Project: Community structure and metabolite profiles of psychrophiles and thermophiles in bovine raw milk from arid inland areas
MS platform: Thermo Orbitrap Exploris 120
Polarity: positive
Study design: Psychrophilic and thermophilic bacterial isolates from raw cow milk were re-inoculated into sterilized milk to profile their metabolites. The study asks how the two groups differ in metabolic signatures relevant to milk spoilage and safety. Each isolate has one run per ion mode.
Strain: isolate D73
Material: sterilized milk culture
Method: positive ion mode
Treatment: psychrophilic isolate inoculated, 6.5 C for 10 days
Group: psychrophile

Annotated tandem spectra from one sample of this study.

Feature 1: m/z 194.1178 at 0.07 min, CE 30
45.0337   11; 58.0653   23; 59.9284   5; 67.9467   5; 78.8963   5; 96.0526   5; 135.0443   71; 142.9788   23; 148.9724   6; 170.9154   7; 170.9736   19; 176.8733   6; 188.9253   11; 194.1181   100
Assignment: Ion formula C11H16NO2+; adduct and structure open.
Fragment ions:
194.1181 C11H16NO2+ precursor
135.0443 C8H7O2+ loss of C3H9N
58.0653 C3H8N+
45.0337 C2H5O+
Chance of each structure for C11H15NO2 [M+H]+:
0.11 1,3-Benzodioxolylbutanamine, CCC(N)Cc1ccc2c(c1)OCO2
0.04 CNC(C)Cc1cccc(C(=O)O)c1 (in silico)
0.85 not listed

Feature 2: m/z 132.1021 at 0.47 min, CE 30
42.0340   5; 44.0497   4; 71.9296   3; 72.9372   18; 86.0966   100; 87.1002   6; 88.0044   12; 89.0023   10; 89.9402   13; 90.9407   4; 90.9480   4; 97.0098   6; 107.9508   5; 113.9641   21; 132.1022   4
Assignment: Likely formula C6H13NO2 ([M+H]+, ion C6H14NO2+). Class: Carboxylic acids and derivatives.
Fragment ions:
132.1022 C6H14NO2+ precursor
86.0966 C5H12N+ loss of CH2O2
44.0497 C2H6N+ loss of C4H8O2
42.0340 C2H4N+ loss of C4H10O2
Chance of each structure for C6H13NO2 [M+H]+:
0.17 Leucine, CC(C)CC(N)C(=O)O
0.12 Isoleucine, CCC(C)C(N)C(=O)O
0.05 Norleucine, CCCCC(N)C(=O)O
0.66 not listed

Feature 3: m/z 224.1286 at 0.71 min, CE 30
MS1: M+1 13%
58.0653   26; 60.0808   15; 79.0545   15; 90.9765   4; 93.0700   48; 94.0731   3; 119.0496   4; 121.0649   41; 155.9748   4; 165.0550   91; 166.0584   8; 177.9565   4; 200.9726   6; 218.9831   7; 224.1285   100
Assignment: Ion formula C12H18NO3+; adduct and structure open.
Fragment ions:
224.1285 C12H18NO3+ precursor
165.0550 C9H9O3+ loss of C3H9N
121.0649 C8H9O+
119.0496 C8H7O+
93.0700 C7H9+
79.0545 C6H7+
60.0808 C3H10N+
58.0653 C3H8N+

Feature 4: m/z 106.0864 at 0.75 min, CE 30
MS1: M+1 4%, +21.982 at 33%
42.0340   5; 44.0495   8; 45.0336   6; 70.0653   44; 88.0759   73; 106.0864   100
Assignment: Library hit: Diethanolamine; C4H11NO2; [M+H]+; OCCNCCO. Belongs to Organic nitrogen compounds > Organonitrogen compounds.
Fragment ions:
106.0864 C4H12NO2+ precursor
88.0759 C4H10NO+ loss of H2O
70.0653 C4H8N+ loss of 2 H2O
45.0336 C2H5O+ loss of C2H7NO
44.0495 C2H6N+ loss of C2H6O2
42.0340 C2H4N+ loss of C2H8O2

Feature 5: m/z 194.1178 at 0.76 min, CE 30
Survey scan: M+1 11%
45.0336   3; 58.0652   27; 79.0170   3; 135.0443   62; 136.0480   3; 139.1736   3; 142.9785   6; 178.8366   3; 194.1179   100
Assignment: Ion formula C11H16NO2+; adduct and structure open.
Fragment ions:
194.1179 C11H16NO2+ precursor
135.0443 C8H7O2+ loss of C3H9N
79.0170 C5H3O+
58.0652 C3H8N+
45.0336 C2H5O+
Chance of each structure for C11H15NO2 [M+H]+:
0.20 1,3-Benzodioxolylbutanamine, CCC(N)Cc1ccc2c(c1)OCO2
0.80 not listed

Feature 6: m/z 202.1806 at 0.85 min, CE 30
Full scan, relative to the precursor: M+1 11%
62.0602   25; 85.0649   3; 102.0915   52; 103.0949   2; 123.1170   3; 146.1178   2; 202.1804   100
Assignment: C11H23NO2, seen as [M+H]+. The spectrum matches 4-Hydroxy-1-(2-hydroxyethyl)-2,2,6,6-tetramethylpiperidine, C(O)CN1C(C)(C)CC(O)CC1(C)C (MSI level 2).
Fragment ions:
202.1804 C11H24NO2+ precursor
146.1178 C7H16NO2+ loss of C4H8
123.1170 C9H15+ loss of C2H9NO2
102.0915 C5H12NO+
85.0649 C5H9O+
62.0602 C2H8NO+

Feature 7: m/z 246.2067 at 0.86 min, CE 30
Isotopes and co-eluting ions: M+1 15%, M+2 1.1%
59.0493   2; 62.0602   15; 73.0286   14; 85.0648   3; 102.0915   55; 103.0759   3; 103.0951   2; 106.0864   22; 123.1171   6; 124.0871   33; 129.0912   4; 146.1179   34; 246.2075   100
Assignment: Likely formula C13H27NO3 ([M+H]+, ion C13H28NO3+).
Fragment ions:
246.2075 C13H28NO3+ precursor
146.1179 C7H16NO2+
129.0912 C7H13O2+
123.1171 C9H15+
106.0864 C4H12NO2+
103.0759 C5H11O2+
102.0915 C5H12NO+
85.0648 C5H9O+
73.0286 C3H5O2+
62.0602 C2H8NO+
Chance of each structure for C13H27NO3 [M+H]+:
0.18 CC1(C)CC(O)CC(C)(C)N1CCOCCO (in silico)
0.05 CC1(C)CC(OCCO)CC(C)(C)N1CCO
0.03 CC(C)(O)CON1C(C)(C)CC(O)CC1(C)C
0.74 not listed

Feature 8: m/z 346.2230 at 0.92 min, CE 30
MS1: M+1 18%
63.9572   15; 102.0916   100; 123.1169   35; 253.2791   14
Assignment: Ion formula C17H32NO6+; adduct and structure open.
Fragment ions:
123.1169 C9H15+
102.0916 C5H12NO+

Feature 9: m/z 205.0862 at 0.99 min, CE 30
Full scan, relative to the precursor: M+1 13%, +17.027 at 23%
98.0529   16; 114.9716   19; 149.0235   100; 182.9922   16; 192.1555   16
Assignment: Ion formula C12H13O3+; adduct and structure open.
Fragment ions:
149.0235 C8H5O3+ loss of C4H8
Chance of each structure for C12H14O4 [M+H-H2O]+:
0.14 Monobutyl phthalate, CCCCOC(=O)c1ccccc1C(=O)O
0.86 not listed

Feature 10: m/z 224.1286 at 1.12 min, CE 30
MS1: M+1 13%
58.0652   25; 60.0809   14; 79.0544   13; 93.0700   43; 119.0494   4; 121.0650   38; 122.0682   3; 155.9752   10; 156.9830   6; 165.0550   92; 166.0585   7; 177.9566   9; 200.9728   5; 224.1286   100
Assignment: Ion formula C12H18NO3+; adduct and structure open.
Fragment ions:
224.1286 C12H18NO3+ precursor
165.0550 C9H9O3+ loss of C3H9N
121.0650 C8H9O+
119.0494 C8H7O+
93.0700 C7H9+
79.0544 C6H7+
60.0809 C3H10N+
58.0652 C3H8N+

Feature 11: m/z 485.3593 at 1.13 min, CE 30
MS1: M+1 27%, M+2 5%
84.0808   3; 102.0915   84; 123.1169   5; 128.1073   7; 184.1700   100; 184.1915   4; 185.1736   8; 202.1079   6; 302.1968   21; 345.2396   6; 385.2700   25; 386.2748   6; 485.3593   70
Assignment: Ion formula C26H49N2O6+; adduct and structure open. Class: Piperidines.
Fragment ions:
485.3593 C26H49N2O6+ precursor
385.2700 C20H37N2O5+
345.2396 C17H33N2O5+
302.1968 C15H28NO5+
202.1079 C9H16NO4+
184.1700 C11H22NO+
128.1073 C7H14NO+
123.1169 C9H15+
102.0915 C5H12NO+

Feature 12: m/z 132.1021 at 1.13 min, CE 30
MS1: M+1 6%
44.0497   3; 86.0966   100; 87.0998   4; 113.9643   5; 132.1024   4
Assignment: Likely formula C6H13NO2 ([M+H]+, ion C6H14NO2+). Class: Carboxylic acids and derivatives.
Fragment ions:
132.1024 C6H14NO2+ precursor
86.0966 C5H12N+ loss of CH2O2
Chance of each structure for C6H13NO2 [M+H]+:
0.45 Leucine, CC(C)CC(N)C(=O)O
0.09 Isoleucine, CCC(C)C(N)C(=O)O
0.46 not listed

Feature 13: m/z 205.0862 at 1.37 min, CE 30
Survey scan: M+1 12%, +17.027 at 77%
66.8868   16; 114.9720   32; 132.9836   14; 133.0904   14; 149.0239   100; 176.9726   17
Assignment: Ion formula C12H13O3+; adduct and structure open.
Fragment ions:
149.0239 C8H5O3+ loss of C4H8

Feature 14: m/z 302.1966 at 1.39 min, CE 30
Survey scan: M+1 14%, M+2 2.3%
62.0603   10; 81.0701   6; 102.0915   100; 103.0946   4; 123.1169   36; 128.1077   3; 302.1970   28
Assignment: Ion formula C15H28NO5+; adduct and structure open.
Fragment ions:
302.1970 C15H28NO5+ precursor
123.1169 C9H15+
102.0915 C5H12NO+
81.0701 C6H9+
62.0603 C2H8NO+

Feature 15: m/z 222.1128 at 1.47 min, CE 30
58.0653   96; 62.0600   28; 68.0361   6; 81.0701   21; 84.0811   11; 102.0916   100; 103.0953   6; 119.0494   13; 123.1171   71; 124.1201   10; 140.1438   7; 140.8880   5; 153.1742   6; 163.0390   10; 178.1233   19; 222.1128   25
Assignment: Ion formula C12H16NO3+; adduct and structure open.
Fragment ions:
222.1128 C12H16NO3+ precursor
178.1233 C11H16NO+ loss of CO2
163.0390 C9H7O3+ loss of C3H9N
123.1171 C9H15+ loss of C3HNO3
119.0494 C8H7O+
102.0916 C5H12NO+
84.0811 C5H10N+
81.0701 C6H9+
62.0600 C2H8NO+
58.0653 C3H8N+

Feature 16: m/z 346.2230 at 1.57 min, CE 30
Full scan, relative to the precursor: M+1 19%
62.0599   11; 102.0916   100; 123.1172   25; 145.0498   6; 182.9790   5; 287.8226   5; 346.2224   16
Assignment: Ion formula C17H32NO6+; adduct and structure open.
Fragment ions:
346.2224 C17H32NO6+ precursor
145.0498 C6H9O4+
123.1172 C9H15+
102.0916 C5H12NO+
62.0599 C2H8NO+

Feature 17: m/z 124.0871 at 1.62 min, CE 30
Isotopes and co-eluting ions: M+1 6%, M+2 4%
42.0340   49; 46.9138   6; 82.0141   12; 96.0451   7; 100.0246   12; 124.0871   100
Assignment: Ion formula C6H10N3+; adduct and structure open.
Fragment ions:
124.0871 C6H10N3+ precursor
42.0340 C2H4N+ loss of C4H6N2
Chance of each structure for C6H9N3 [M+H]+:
0.15 3,3'-Iminobispropanenitrile, N#CCCNCCC#N
0.04 benzene-1,3,5-triamine, Nc1cc(N)cc(N)c1
0.03 1-methyl-2-methylidenepyrimidin-4-amine, C=C1N=C(N)C=CN1C
0.03 2-amino-4,6-dimethylpyrimidine, Cc1cc(C)nc(N)n1
0.75 not listed

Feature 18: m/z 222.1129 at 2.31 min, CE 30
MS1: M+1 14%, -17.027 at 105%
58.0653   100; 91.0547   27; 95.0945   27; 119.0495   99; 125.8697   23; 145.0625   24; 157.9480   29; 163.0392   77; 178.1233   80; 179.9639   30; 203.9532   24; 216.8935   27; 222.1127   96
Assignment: Ion formula C12H16NO3+; adduct and structure open.
Fragment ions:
222.1127 C12H16NO3+ precursor
178.1233 C11H16NO+ loss of CO2
163.0392 C9H7O3+ loss of C3H9N
119.0495 C8H7O+
91.0547 C7H7+
58.0653 C3H8N+

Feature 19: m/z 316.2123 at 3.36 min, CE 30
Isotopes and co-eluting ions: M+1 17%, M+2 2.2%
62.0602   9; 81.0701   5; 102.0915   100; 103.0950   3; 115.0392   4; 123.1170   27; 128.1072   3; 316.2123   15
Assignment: Likely formula C16H29NO5 ([M+H]+, ion C16H30NO5+). Class: Fatty Acyls.
Fragment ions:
316.2123 C16H30NO5+ precursor
123.1170 C9H15+
115.0392 C5H7O3+
102.0915 C5H12NO+
81.0701 C6H9+
62.0602 C2H8NO+
Chance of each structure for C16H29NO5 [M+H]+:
0.11 COC(=O)CCC(=O)OCCN1C(C)(C)CC(O)CC1(C)C
0.03 CC1(C)CC(OC(=O)CCCC(=O)O)CC(C)(C)N1CCO (in silico)
0.03 COC(=O)CCC(=O)OC1CC(C)(C)N(CCO)C(C)(C)C1 (in silico)
0.83 not listed

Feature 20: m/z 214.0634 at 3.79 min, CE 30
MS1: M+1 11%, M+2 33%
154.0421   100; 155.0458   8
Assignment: Likely formula C10H12ClNO2 ([M+H]+, ion C10H13ClNO2+).
Fragment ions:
154.0421 C8H9ClN+ loss of C2H4O2

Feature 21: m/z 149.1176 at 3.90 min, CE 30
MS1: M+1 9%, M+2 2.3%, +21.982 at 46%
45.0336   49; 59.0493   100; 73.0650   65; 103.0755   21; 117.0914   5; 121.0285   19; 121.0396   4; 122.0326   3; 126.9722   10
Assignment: Likely formula C7H16O3 ([M+H]+, ion C7H17O3+). Class: Organooxygen compounds.
Fragment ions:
117.0914 C6H13O2+ loss of CH4O
103.0755 C5H11O2+ loss of C2H6O
73.0650 C4H9O+ loss of C3H8O2
59.0493 C3H7O+ loss of C4H10O2
45.0336 C2H5O+
Chance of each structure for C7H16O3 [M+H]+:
0.46 1-ethoxy-2-(2-methoxyethoxy)ethane, CCOCCOCCOC
0.54 not listed

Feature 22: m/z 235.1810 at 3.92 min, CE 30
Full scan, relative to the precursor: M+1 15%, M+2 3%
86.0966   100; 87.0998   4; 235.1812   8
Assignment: Likely formula C14H22N2O ([M+H]+, ion C14H23N2O+).
Fragment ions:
235.1812 C14H23N2O+ precursor
86.0966 C5H12N+
